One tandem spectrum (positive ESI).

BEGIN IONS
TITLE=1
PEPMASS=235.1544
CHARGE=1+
41.041 6
45.034 28 C2H5O+
57.073 6
73.029 100 C3H5O2+
83.083 7
101.060 3
END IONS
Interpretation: Ion C11H23O5+, likely [M+H]+ of C11H22O5; structure open. Likely class: Carboxylic acids and derivatives. tR 643 s.
Chance of each structure for C11H22O5 [M+H]+: 0.29 2-[2-(2-butoxyethoxy)ethoxy]ethyl formate, CCCCOCCOCCOCCOC=O | 0.71 other

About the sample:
Source given for the study: unidentified soil organisms
Acquired on: TripleTOF 5600
Study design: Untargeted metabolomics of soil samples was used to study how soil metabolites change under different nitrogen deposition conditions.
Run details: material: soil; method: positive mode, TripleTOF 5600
Data set: Nitrogen deposition soil samples
